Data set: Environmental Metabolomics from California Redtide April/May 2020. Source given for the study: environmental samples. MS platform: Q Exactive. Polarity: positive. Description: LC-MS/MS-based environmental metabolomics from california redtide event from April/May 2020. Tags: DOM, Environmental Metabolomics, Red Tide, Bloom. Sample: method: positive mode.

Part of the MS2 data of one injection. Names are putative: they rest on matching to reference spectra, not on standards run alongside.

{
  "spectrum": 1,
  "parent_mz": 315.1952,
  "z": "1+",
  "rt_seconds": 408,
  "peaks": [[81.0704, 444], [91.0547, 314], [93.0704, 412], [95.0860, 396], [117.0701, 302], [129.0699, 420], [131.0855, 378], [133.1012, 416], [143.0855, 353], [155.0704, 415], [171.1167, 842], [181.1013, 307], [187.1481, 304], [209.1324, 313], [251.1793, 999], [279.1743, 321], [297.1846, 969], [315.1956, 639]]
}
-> Level 3: related to the [M+H-H2O]+ ion of Gitoxigenin, CC12CCC(O)CC1CCC1C2CCC2(C)C(C3=CC(=O)OC3)C(O)CC12O, with -C3H6O (-58.0419 Da). That gives C20H27O3+. The link is tentative.
Peak assignments: 81.0704: C6H9+ | 91.0547: C7H7+ | 93.0704: C7H9+ | 95.0860: C7H11+ | 117.0701: C9H9+ loss of C11H18O3 | 129.0699: C10H9+ loss of C10H18O3 | 131.0855: C10H11+ loss of C10H16O3 | 133.1012: C10H13+ loss of C10H14O3 | 143.0855: C11H11+ loss of C9H16O3 | 171.1167: C13H15+ loss of C7H12O3 | 181.1013: C14H13+ loss of C6H14O3 | 209.1324: C16H17+ loss of C4H10O3 | 251.1793: C19H23+ loss of CH2O2 + H2O | 279.1743: C20H23O+ loss of 2 H2O | 297.1846: C20H25O2+ loss of H2O | 315.1956: precursor

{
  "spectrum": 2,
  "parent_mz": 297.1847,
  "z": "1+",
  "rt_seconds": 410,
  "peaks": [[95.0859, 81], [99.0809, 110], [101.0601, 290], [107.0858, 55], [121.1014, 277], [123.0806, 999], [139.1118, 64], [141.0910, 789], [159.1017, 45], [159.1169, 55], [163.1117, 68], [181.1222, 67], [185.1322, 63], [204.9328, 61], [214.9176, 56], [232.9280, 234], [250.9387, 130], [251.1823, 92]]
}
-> Ion formula probably C20H25O2+. Co-elutes with 1, which gives this ion as a fragment: possibly formed in the source.
Peak assignments: 95.0859: C7H11+ | 99.0809: C6H11O+ loss of C14H14O | 101.0601: C5H9O2+ loss of C15H16 | 107.0858: C8H11+ loss of C12H14O2 | 139.1118: C9H15O+ loss of C11H10O | 141.0910: C8H13O2+ loss of C12H12 | 159.1169: C12H15+ loss of C8H10O2 | 163.1117: C11H15O+ loss of C9H10O | 181.1222: C11H17O2+ loss of C9H8 | 185.1322: C14H17+ loss of C6H8O2

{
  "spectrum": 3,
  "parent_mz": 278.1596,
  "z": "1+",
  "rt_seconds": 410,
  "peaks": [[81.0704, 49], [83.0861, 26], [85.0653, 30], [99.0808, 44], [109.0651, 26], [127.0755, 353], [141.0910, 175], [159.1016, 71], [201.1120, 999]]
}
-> Composition C12H24NO6+; not identified further.
Peak assignments: 81.0704: C6H9+ loss of C6H15NO6 | 99.0808: C6H11O+ loss of C6H13NO5 | 127.0755: C7H11O2+ loss of C5H13NO4 | 141.0910: C8H13O2+ loss of C4H11NO4 | 159.1016: C8H15O3+ loss of C4H9NO3 | 201.1120: C10H17O4+ loss of C2H7NO2

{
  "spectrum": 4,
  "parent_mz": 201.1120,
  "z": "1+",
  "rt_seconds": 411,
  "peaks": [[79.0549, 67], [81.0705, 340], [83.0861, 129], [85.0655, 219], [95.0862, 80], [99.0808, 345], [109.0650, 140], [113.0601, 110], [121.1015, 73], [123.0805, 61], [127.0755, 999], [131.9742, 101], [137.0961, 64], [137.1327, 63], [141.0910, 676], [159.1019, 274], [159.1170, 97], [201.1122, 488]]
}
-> Composition C10H17O4+; not identified further. Co-elutes with 3, which gives this ion as a fragment: possibly formed in the source.
Peak assignments: 79.0549: C6H7+ loss of C4H10O4 | 81.0705: C6H9+ loss of C4H8O4 | 83.0861: C6H11+ loss of C4H6O4 | 85.0655: C5H9O+ loss of C5H8O3 | 95.0862: C7H11+ loss of C3H6O4 | 99.0808: C6H11O+ loss of C4H6O3 | 109.0650: C7H9O+ loss of C3H8O3 | 113.0601: C6H9O2+ loss of C4H8O2 | 127.0755: C7H11O2+ loss of C3H6O2 | 141.0910: C8H13O2+ loss of C2H4O2 | 159.1019: C8H15O3+ loss of C2H2O | 201.1122: precursor

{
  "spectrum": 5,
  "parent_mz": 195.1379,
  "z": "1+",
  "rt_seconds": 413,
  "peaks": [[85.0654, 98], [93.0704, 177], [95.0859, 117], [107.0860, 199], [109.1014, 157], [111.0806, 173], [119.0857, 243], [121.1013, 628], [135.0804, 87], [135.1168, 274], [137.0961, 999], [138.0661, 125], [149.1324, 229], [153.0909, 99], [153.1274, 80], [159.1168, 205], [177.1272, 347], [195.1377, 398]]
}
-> Composition C12H19O2+; not identified further.
Peak assignments: 85.0654: C5H9O+ loss of C7H10O | 93.0704: C7H9+ loss of C5H10O2 | 95.0859: C7H11+ loss of C5H8O2 | 107.0860: C8H11+ loss of C4H8O2 | 109.1014: C8H13+ loss of C4H6O2 | 111.0806: C7H11O+ loss of C5H8O | 119.0857: C9H11+ loss of C3H8O2 | 135.0804: C9H11O+ loss of C3H8O | 135.1168: C10H15+ loss of C2H4O2 | 149.1324: C11H17+ loss of CH2O2 | 153.0909: C9H13O2+ loss of C3H6 | 153.1274: C10H17O+ loss of C2H2O | 159.1168: C12H15+ loss of 2 H2O | 177.1272: C12H17O+ loss of H2O | 195.1377: precursor

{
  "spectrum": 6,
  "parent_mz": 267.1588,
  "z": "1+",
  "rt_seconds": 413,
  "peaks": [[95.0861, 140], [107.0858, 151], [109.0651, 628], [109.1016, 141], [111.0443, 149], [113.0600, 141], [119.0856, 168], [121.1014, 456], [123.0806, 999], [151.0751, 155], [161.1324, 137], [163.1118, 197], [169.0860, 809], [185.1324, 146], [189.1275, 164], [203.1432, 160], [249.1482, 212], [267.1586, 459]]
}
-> Composition C15H23O4+; not identified further.
Peak assignments: 95.0861: C7H11+ loss of C8H12O4 | 107.0858: C8H11+ loss of C7H12O4 | 109.0651: C7H9O+ loss of C8H14O3 | 109.1016: C8H13+ loss of C7H10O4 | 111.0443: C6H7O2+ loss of C9H16O2 | 113.0600: C6H9O2+ loss of C9H14O2 | 119.0856: C9H11+ loss of C6H12O4 | 151.0751: C9H11O2+ loss of C6H12O2 | 161.1324: C12H17+ loss of C3H6O4 | 163.1118: C11H15O+ loss of C4H8O3 | 169.0860: C9H13O3+ loss of C6H10O | 185.1324: C14H17+ loss of CH6O4 | 189.1275: C13H17O+ loss of C2H6O3 | 203.1432: C14H19O+ loss of CH2O2 + H2O | 249.1482: C15H21O3+ loss of H2O | 267.1586: precursor

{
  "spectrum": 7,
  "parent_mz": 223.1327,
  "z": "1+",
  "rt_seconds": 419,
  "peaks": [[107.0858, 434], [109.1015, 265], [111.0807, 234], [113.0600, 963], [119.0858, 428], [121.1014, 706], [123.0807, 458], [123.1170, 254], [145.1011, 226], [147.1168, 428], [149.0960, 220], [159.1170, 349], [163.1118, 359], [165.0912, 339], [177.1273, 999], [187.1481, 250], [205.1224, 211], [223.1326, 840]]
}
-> Composition C13H19O3+; not identified further.
Peak assignments: 107.0858: C8H11+ loss of C5H8O3 | 109.1015: C8H13+ loss of C5H6O3 | 111.0807: C7H11O+ loss of C6H8O2 | 113.0600: C6H9O2+ loss of C7H10O | 119.0858: C9H11+ loss of C4H8O3 | 123.1170: C9H15+ loss of C4H4O3 | 145.1011: C11H13+ loss of C2H6O3 | 147.1168: C11H15+ loss of C2H4O3 | 149.0960: C10H13O+ loss of C3H6O2 | 159.1170: C12H15+ loss of CH2O2 + H2O | 163.1118: C11H15O+ loss of C2H4O2 | 165.0912: C10H13O2+ loss of C3H6O | 177.1273: C12H17O+ loss of CH2O2 | 205.1224: C13H17O2+ loss of H2O | 223.1326: precursor

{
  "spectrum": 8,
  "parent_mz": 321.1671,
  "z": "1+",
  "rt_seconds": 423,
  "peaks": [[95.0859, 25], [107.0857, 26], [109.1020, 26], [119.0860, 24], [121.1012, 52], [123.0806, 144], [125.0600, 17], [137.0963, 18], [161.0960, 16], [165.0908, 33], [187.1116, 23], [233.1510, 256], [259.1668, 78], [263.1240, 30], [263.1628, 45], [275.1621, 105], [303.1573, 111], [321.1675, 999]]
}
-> Likely formula C16H26O5 ([M+Na]+, ion C16H26NaO5+).
Peak assignments: 95.0859: C7H11+ | 107.0857: C8H11+ | 109.1020: C8H13+ | 119.0860: C9H11+ | 125.0600: C7H9O2+ loss of C9H17NaO3 | 161.0960: C11H13O+ loss of C5H13NaO4 | 165.0908: C10H13O2+ loss of C6H13NaO3 | 187.1116: C13H15O+ loss of C3H11NaO4 | 233.1510: C13H22NaO2+ loss of C3H4O3 | 259.1668: C15H24NaO2+ loss of CH2O3 | 263.1628: C14H24NaO3+ loss of C2H2O2 | 275.1621: C15H24NaO3+ loss of CH2O2 | 303.1573: C16H24NaO4+ loss of H2O | 321.1675: precursor
Possible structures for C16H26O5 [M+Na]+ (probability): 0.13 CC1CCC2(C)C(C)C(O)OC3OC4(C)CCC1C32OO4 | 0.07 CC1CCC2C(C)C(O)OC3OC4(C)CCC1C32COO4 | 0.03 CC1CCC2C(C)C(O)OC3OC4(C)CCCC1C32OO4 | 0.77 other

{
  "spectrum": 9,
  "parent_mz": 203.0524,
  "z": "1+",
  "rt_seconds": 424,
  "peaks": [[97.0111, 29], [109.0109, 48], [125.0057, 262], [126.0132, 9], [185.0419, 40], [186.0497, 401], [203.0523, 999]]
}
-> Diphenylsulfoxide, C12H10OS, [M+H]+, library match (level 2). SMILES O=S(c1ccccc1)c1ccccc1. Belongs to Benzenoids > Benzene and substituted derivatives.
Peak assignments: 97.0111: C5H5S+ loss of C7H6O | 109.0109: C6H5S+ loss of C6H6O | 125.0057: C6H5OS+ loss of C6H6 | 185.0419: C12H9S+ loss of H2O | 186.0497: C12H10S+• | 203.0523: precursor

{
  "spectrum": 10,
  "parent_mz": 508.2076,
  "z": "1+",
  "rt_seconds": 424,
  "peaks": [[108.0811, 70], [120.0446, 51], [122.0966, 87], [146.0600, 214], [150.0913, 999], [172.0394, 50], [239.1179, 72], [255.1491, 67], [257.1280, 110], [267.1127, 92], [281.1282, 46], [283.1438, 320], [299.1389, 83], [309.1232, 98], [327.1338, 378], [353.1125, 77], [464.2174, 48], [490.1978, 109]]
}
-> Likely formula C27H29N3O7 ([M+H]+, ion C27H30N3O7+). Class: Tetrapyrroles and derivatives.
Peak assignments: 108.0811: C7H10N+ | 120.0446: C7H6NO+ | 122.0966: C8H12N+ | 146.0600: C9H8NO+ | 150.0913: C9H12NO+ | 172.0394: C10H6NO2+ | 239.1179: C15H15N2O+ | 255.1491: C16H19N2O+ | 257.1280: C15H17N2O2+ | 267.1127: C16H15N2O2+ | 281.1282: C17H17N2O2+ | 283.1438: C17H19N2O2+ | 299.1389: C17H19N2O3+ | 309.1232: C18H17N2O3+ loss of C9H13NO4 | 327.1338: C18H19N2O4+ loss of C9H11NO3 | 490.1978: C27H28N3O6+ loss of H2O

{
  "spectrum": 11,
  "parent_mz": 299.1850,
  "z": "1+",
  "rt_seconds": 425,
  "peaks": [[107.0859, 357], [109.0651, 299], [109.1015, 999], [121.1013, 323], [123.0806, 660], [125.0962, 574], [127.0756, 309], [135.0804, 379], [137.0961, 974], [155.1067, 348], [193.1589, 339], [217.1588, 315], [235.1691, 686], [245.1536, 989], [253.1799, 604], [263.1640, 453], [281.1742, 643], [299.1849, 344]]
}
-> Composition C16H27O5+; not identified further.
Peak assignments: 107.0859: C8H11+ loss of C8H16O5 | 109.0651: C7H9O+ loss of C9H18O4 | 109.1015: C8H13+ loss of C8H14O5 | 125.0962: C8H13O+ loss of C8H14O4 | 127.0756: C7H11O2+ loss of C9H16O3 | 135.0804: C9H11O+ loss of C7H16O4 | 155.1067: C9H15O2+ loss of C7H12O3 | 193.1589: C13H21O+ loss of C3H6O4 | 217.1588: C15H21O+ loss of CH6O4 | 235.1691: C15H23O2+ loss of CH2O2 + H2O | 245.1536: C16H21O2+ loss of 3 H2O | 253.1799: C15H25O3+ loss of CH2O2 | 263.1640: C16H23O3+ loss of 2 H2O | 299.1849: precursor

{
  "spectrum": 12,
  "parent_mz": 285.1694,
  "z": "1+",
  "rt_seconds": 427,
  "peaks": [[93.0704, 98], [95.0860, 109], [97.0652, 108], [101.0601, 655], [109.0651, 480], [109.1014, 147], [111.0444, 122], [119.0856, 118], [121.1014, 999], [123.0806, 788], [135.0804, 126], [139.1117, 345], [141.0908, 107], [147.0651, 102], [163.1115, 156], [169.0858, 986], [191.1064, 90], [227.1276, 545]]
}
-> Likely formula C15H24O5 ([M+H]+, ion C15H25O5+).
Peak assignments: 93.0704: C7H9+ loss of C8H16O5 | 95.0860: C7H11+ loss of C8H14O5 | 97.0652: C6H9O+ loss of C9H16O4 | 101.0601: C5H9O2+ loss of C10H16O3 | 109.0651: C7H9O+ loss of C8H16O4 | 109.1014: C8H13+ loss of C7H12O5 | 111.0444: C6H7O2+ loss of C9H18O3 | 119.0856: C9H11+ loss of C6H14O5 | 135.0804: C9H11O+ loss of C6H14O4 | 139.1117: C9H15O+ loss of C6H10O4 | 141.0908: C8H13O2+ loss of C7H12O3 | 147.0651: C6H11O4+ loss of C9H14O | 163.1115: C11H15O+ loss of C4H10O4 | 169.0858: C9H13O3+ loss of C6H12O2 | 191.1064: C12H15O2+ loss of C3H10O3 | 227.1276: C12H19O4+ loss of C3H6O

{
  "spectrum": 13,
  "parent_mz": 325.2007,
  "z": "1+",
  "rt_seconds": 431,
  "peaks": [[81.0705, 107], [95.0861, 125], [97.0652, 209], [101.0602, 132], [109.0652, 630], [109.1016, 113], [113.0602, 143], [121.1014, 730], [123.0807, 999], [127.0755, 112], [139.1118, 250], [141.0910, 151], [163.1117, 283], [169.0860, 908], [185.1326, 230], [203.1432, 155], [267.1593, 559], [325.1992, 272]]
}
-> Composition C18H29O5+; not identified further.
Peak assignments: 81.0705: C6H9+ | 95.0861: C7H11+ | 97.0652: C6H9O+ | 101.0602: C5H9O2+ | 109.0652: C7H9O+ | 109.1016: C8H13+ | 113.0602: C6H9O2+ | 127.0755: C7H11O2+ loss of C11H18O3 | 139.1118: C9H15O+ loss of C9H14O4 | 141.0910: C8H13O2+ loss of C10H16O3 | 163.1117: C11H15O+ loss of C7H14O4 | 169.0860: C9H13O3+ loss of C9H16O2 | 203.1432: C14H19O+ loss of C4H10O4 | 267.1593: C15H23O4+ loss of C3H6O | 325.1992: precursor

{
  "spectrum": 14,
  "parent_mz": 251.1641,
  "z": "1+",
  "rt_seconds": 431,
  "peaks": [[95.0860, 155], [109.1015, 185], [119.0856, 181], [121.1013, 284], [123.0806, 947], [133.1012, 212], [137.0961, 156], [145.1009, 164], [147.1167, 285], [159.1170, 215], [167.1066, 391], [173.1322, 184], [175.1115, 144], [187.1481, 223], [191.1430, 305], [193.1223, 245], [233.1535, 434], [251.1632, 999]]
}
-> Unknown.

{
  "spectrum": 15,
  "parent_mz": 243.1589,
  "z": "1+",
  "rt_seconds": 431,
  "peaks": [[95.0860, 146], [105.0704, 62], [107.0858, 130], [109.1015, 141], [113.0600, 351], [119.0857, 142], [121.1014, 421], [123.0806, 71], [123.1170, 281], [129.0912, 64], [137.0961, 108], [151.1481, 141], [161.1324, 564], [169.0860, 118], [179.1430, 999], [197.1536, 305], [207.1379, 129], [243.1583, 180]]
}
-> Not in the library, but it fragments like FA 12:2;O2 offset by +14.0157 = +CH2. So [M+H]+ of C13H22O4. The scaffold is a hypothesis.
Peak assignments: 95.0860: C7H11+ loss of C6H12O4 | 105.0704: C8H9+ loss of C5H14O4 | 107.0858: C8H11+ loss of C5H12O4 | 109.1015: C8H13+ loss of C5H10O4 | 113.0600: C6H9O2+ loss of C7H14O2 | 119.0857: C9H11+ loss of C4H12O4 | 123.1170: C9H15+ loss of C4H8O4 | 151.1481: C11H19+ loss of C2H4O4 | 161.1324: C12H17+ loss of CH6O4 | 179.1430: C12H19O+ loss of CH2O2 + H2O | 197.1536: C12H21O2+ loss of CH2O2 | 207.1379: C13H19O2+ loss of 2 H2O | 243.1583: precursor

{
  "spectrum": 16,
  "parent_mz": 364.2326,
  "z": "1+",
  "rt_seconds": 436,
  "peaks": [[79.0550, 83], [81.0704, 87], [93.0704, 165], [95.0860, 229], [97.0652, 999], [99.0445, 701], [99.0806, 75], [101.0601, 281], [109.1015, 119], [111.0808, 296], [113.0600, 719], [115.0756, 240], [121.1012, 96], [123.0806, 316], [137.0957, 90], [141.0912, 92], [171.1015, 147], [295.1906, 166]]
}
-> Likely formula C17H30O7 ([M+NH4]+, ion C17H34NO7+).
Peak assignments: 79.0550: C6H7+ | 81.0704: C6H9+ | 93.0704: C7H9+ | 95.0860: C7H11+ | 97.0652: C6H9O+ | 99.0445: C5H7O2+ | 99.0806: C6H11O+ | 101.0601: C5H9O2+ | 109.1015: C8H13+ | 111.0808: C7H11O+ | 113.0600: C6H9O2+ | 115.0756: C6H11O2+ | 141.0912: C8H13O2+ | 171.1015: C9H15O3+ loss of C8H19NO4

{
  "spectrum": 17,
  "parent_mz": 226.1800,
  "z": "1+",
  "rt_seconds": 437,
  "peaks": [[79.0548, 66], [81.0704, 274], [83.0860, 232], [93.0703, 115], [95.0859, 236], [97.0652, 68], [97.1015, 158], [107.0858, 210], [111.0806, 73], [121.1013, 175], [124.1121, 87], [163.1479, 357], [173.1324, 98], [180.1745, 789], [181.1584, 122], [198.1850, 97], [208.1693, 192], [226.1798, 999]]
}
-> Composition C13H24NO2+; not identified further.
Peak assignments: 79.0548: C6H7+ loss of C7H17NO2 | 81.0704: C6H9+ loss of C7H15NO2 | 83.0860: C6H11+ loss of C7H13NO2 | 93.0703: C7H9+ loss of C6H15NO2 | 95.0859: C7H11+ loss of C6H13NO2 | 97.0652: C6H9O+ loss of C7H15NO | 97.1015: C7H13+ loss of C6H11NO2 | 107.0858: C8H11+ loss of C5H13NO2 | 111.0806: C7H11O+ loss of C6H13NO | 124.1121: C8H14N+ loss of C5H10O2 | 163.1479: C12H19+ loss of CH5NO2 | 173.1324: C13H17+ loss of 2 H2O + NH3 | 180.1745: C12H22N+ loss of CH2O2 | 181.1584: C12H21O+ loss of CH3NO | 198.1850: C12H24NO+ loss of CO | 208.1693: C13H22NO+ loss of H2O | 226.1798: precursor
Possible structures (probability): 0.09 13-amino-13-oxotridecanoic acid, NC(=O)CCCCCCCCCCCC(=O)O as [M+H-H2O]+ (in silico) | 0.03 azacyclotetradecane-2,14-dione, O=C1CCCCCCCCCCCC(=O)N1 as [M+H]+ | 0.03 12-(methylamino)-12-oxododecanoic acid, CNC(=O)CCCCCCCCCCC(=O)O as [M+H-H2O]+ | 0.85 other

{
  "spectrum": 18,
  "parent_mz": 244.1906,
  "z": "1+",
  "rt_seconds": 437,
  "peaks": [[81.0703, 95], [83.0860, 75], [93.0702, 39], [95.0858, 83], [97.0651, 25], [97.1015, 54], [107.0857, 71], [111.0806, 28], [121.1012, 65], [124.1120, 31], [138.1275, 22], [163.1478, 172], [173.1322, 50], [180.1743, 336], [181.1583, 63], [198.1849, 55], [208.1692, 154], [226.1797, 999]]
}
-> Likely formula C13H25NO3 ([M+H]+, ion C13H26NO3+).
Peak assignments: 81.0703: C6H9+ loss of C7H17NO3 | 83.0860: C6H11+ loss of C7H15NO3 | 95.0858: C7H11+ loss of C6H15NO3 | 97.1015: C7H13+ loss of C6H13NO3 | 107.0857: C8H11+ loss of C5H15NO3 | 163.1478: C12H19+ loss of CH7NO3 | 173.1322: C13H17+ loss of H9NO3 | 180.1743: C12H22N+ loss of CH2O2 + H2O | 181.1583: C12H21O+ loss of CH5NO2 | 198.1849: C12H24NO+ loss of CH2O2 | 208.1692: C13H22NO+ loss of 2 H2O | 226.1797: C13H24NO2+ loss of H2O
Possible structures for C13H25NO3 [M+H]+ (probability): 0.21 13-amino-13-oxotridecanoic acid, NC(=O)CCCCCCCCCCCC(=O)O (in silico) | 0.79 other

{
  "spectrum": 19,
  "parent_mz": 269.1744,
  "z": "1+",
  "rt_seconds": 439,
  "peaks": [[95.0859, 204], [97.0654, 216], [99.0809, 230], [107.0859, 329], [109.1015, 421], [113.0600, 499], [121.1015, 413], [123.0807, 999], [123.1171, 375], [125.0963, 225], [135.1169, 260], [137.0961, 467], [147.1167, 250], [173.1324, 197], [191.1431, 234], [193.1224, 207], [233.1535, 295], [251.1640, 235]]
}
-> Composition C15H25O4+; not identified further.
Peak assignments: 95.0859: C7H11+ loss of C8H14O4 | 97.0654: C6H9O+ loss of C9H16O3 | 99.0809: C6H11O+ loss of C9H14O3 | 107.0859: C8H11+ loss of C7H14O4 | 109.1015: C8H13+ loss of C7H12O4 | 113.0600: C6H9O2+ loss of C9H16O2 | 123.1171: C9H15+ loss of C6H10O4 | 125.0963: C8H13O+ loss of C7H12O3 | 135.1169: C10H15+ loss of C5H10O4 | 147.1167: C11H15+ loss of C4H10O4 | 173.1324: C13H17+ loss of C2H8O4 | 191.1431: C13H19O+ loss of C2H6O3 | 193.1224: C12H17O2+ loss of C3H8O2 | 233.1535: C15H21O2+ loss of 2 H2O | 251.1640: C15H23O3+ loss of H2O

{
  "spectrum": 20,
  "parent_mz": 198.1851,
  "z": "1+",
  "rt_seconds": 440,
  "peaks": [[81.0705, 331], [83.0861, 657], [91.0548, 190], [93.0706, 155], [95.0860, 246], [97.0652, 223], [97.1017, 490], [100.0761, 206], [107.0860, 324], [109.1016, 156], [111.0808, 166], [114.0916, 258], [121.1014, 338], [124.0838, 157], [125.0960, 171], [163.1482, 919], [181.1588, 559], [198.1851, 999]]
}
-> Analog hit: 3-hydroxylauric acid | CCCCCCCCCC(O)CC(=O)O | [M+H-H2O]+ | delta -0.9840 | +HN -O. Ion formula C12H24NO+. Likely change: O replaced by NH (such as acid to amide). The formula is firmer than the structure.
Peak assignments: 81.0705: C6H9+ loss of C6H15NO | 83.0861: C6H11+ loss of C6H13NO | 93.0706: C7H9+ loss of C5H15NO | 95.0860: C7H11+ loss of C5H13NO | 97.0652: C6H9O+ loss of C6H15N | 97.1017: C7H13+ loss of C5H11NO | 100.0761: C5H10NO+ loss of C7H14 | 107.0860: C8H11+ loss of C4H13NO | 109.1016: C8H13+ loss of C4H11NO | 111.0808: C7H11O+ loss of C5H13N | 114.0916: C6H12NO+ loss of C6H12 | 125.0960: C8H13O+ loss of C4H11N | 163.1482: C12H19+ loss of H2O + NH3 | 181.1588: C12H21O+ loss of NH3 | 198.1851: precursor

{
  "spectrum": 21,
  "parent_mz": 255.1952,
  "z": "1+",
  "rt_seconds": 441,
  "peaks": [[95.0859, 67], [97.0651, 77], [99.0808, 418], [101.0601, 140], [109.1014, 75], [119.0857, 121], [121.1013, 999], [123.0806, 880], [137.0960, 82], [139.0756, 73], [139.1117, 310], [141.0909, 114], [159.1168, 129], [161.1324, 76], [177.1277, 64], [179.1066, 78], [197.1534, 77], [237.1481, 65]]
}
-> Composition C15H27O3+; not identified further.
Peak assignments: 95.0859: C7H11+ loss of C8H16O3 | 97.0651: C6H9O+ loss of C9H18O2 | 99.0808: C6H11O+ loss of C9H16O2 | 101.0601: C5H9O2+ loss of C10H18O | 109.1014: C8H13+ loss of C7H14O3 | 119.0857: C9H11+ loss of C6H16O3 | 139.0756: C8H11O2+ loss of C7H16O | 139.1117: C9H15O+ loss of C6H12O2 | 141.0909: C8H13O2+ loss of C7H14O | 159.1168: C12H15+ loss of C3H12O3 | 161.1324: C12H17+ loss of C3H10O3 | 177.1277: C12H17O+ loss of C3H10O2 | 197.1534: C12H21O2+ loss of C3H6O

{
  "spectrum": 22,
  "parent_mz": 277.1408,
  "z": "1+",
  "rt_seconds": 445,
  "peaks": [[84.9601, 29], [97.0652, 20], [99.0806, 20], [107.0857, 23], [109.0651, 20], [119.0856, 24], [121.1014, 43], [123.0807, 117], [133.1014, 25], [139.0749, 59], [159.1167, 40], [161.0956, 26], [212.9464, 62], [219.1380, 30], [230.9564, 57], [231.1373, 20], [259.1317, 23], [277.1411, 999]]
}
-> Composition C14H22NaO4+; not identified further. This ion alone may not settle the call.
Peak assignments: 97.0652: C6H9O+ loss of C8H13NaO3 | 99.0806: C6H11O+ loss of C8H11NaO3 | 107.0857: C8H11+ loss of C6H11NaO4 | 109.0651: C7H9O+ loss of C7H13NaO3 | 119.0856: C9H11+ loss of C5H11NaO4 | 133.1014: C10H13+ loss of C4H9NaO4 | 139.0749: C8H11O2+ loss of C6H11NaO2 | 159.1167: C12H15+ loss of C2H7NaO4 | 161.0956: C11H13O+ loss of C3H9NaO3 | 219.1380: C14H19O2+ loss of H3NaO2 | 259.1317: C14H20NaO3+ loss of H2O | 277.1411: precursor

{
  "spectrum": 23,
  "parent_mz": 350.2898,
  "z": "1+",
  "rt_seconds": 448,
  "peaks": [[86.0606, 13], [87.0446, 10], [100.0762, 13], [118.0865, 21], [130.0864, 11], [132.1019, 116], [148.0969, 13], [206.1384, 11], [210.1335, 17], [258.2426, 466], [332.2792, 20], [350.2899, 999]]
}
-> Ion formula probably C18H40NO5+.
Peak assignments: 118.0865: C5H12NO2+ | 132.1019: C6H14NO2+ | 258.2426: C15H32NO2+ loss of C3H8O3 | 350.2899: precursor

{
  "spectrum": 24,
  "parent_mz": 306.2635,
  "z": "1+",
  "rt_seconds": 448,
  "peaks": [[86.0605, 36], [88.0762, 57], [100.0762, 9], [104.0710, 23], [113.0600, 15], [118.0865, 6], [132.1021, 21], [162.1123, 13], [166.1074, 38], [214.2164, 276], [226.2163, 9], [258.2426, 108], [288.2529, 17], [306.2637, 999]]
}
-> Ion formula probably C16H36NO4+.
Peak assignments: 86.0605: C4H8NO+ | 88.0762: C4H10NO+ | 104.0710: C4H10NO2+ | 113.0600: C6H9O2+ loss of C10H27NO2 | 132.1021: C6H14NO2+ loss of C10H22O2 | 162.1123: C7H16NO3+ loss of C9H20O | 166.1074: C6H16NO4+ loss of C10H20 | 214.2164: C13H28NO+ loss of C3H8O3 | 258.2426: C15H32NO2+ loss of CH4O2 | 306.2637: precursor
Possible structures for C16H35NO4 [M+H]+ (probability): 0.09 3-[decyl(2,3-dihydroxypropyl)amino]propane-1,2-diol, CCCCCCCCCCN(CC(O)CO)CC(O)CO | 0.06 CCCCCCCCCC[N+]([O-])(CCO)CCOCCO (in silico) | 0.85 other

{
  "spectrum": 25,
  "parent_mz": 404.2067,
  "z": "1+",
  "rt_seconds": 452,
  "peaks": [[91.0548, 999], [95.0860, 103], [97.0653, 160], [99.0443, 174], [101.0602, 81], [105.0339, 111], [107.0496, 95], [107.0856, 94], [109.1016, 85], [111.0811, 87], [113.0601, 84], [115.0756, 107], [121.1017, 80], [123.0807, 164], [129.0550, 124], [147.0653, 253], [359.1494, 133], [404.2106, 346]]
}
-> Likely formula C22H26O6 ([M+NH4]+, ion C22H30NO6+).
Peak assignments: 91.0548: C7H7+ | 95.0860: C7H11+ | 97.0653: C6H9O+ | 99.0443: C5H7O2+ | 101.0602: C5H9O2+ | 105.0339: C7H5O+ | 107.0496: C7H7O+ | 107.0856: C8H11+ | 109.1016: C8H13+ | 111.0811: C7H11O+ | 113.0601: C6H9O2+ | 115.0756: C6H11O2+ | 129.0550: C6H9O3+ | 147.0653: C6H11O4+ | 359.1494: C20H23O6+ loss of C2H7N | 404.2106: precursor

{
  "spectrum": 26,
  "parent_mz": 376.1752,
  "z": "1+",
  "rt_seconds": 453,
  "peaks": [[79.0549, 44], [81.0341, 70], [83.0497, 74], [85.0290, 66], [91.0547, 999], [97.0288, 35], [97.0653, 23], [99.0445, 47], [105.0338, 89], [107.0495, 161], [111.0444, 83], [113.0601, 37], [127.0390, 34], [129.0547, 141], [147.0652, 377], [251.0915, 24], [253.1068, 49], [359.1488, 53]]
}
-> Composition C20H26NO6+; not identified further.
Peak assignments: 79.0549: C6H7+ | 81.0341: C5H5O+ | 83.0497: C5H7O+ | 85.0290: C4H5O2+ | 91.0547: C7H7+ | 99.0445: C5H7O2+ | 105.0338: C7H5O+ | 107.0495: C7H7O+ | 111.0444: C6H7O2+ | 129.0547: C6H9O3+ | 147.0652: C6H11O4+ | 253.1068: C13H17O5+ loss of C7H9NO | 359.1488: C20H23O6+ loss of NH3

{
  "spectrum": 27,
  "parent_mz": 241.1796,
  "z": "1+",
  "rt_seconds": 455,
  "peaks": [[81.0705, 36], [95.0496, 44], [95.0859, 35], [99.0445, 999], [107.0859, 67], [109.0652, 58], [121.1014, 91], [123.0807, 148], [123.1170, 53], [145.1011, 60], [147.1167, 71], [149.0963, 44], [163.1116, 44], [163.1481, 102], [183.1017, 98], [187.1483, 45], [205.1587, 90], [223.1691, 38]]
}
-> Composition C14H25O3+; not identified further.
Peak assignments: 95.0496: C6H7O+ loss of C8H18O2 | 99.0445: C5H7O2+ loss of C9H18O | 107.0859: C8H11+ loss of C6H14O3 | 109.0652: C7H9O+ loss of C7H16O2 | 123.1170: C9H15+ loss of C5H10O3 | 145.1011: C11H13+ loss of C3H12O3 | 147.1167: C11H15+ loss of C3H10O3 | 163.1116: C11H15O+ loss of C3H10O2 | 163.1481: C12H19+ loss of C2H6O3 | 183.1017: C10H15O3+ loss of C4H10 | 187.1483: C14H19+ loss of 3 H2O | 205.1587: C14H21O+ loss of 2 H2O

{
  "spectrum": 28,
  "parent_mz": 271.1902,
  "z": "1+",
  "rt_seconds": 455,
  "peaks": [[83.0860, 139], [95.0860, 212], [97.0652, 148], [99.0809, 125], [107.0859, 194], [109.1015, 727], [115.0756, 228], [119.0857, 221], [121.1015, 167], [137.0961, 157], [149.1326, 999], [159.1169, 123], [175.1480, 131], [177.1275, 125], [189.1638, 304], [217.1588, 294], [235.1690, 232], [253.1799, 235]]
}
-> Likely formula C15H26O4 ([M+H]+, ion C15H27O4+).
Peak assignments: 83.0860: C6H11+ loss of C9H16O4 | 95.0860: C7H11+ loss of C8H16O4 | 97.0652: C6H9O+ loss of C9H18O3 | 99.0809: C6H11O+ loss of C9H16O3 | 107.0859: C8H11+ loss of C7H16O4 | 109.1015: C8H13+ loss of C7H14O4 | 115.0756: C6H11O2+ loss of C9H16O2 | 119.0857: C9H11+ loss of C6H16O4 | 149.1326: C11H17+ loss of C4H10O4 | 159.1169: C12H15+ loss of C3H12O4 | 175.1480: C13H19+ loss of C2H8O4 | 177.1275: C12H17O+ loss of C3H10O3 | 189.1638: C14H21+ loss of CH6O4 | 217.1588: C15H21O+ loss of 3 H2O | 235.1690: C15H23O2+ loss of 2 H2O | 253.1799: C15H25O3+ loss of H2O

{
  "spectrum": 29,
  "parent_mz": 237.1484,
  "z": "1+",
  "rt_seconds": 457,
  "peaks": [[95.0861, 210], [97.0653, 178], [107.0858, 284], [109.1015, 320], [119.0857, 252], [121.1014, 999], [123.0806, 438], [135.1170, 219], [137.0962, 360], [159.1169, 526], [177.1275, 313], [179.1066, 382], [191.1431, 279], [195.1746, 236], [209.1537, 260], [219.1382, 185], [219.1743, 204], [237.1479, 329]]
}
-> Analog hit: Walleminone | C=C1CC(O)C(O)C(C)C(=O)CC2C1CC2(C)C | [M+H]+ | delta -16.0313 | -CH4. That gives C14H20O3 ([M+H]+). The scaffold is a hypothesis.
Peak assignments: 95.0861: C7H11+ loss of C7H10O3 | 97.0653: C6H9O+ loss of C8H12O2 | 107.0858: C8H11+ loss of C6H10O3 | 109.1015: C8H13+ loss of C6H8O3 | 119.0857: C9H11+ loss of C5H10O3 | 135.1170: C10H15+ loss of C4H6O3 | 159.1169: C12H15+ loss of C2H6O3 | 179.1066: C11H15O2+ loss of C3H6O | 219.1382: C14H19O2+ loss of H2O | 237.1479: precursor
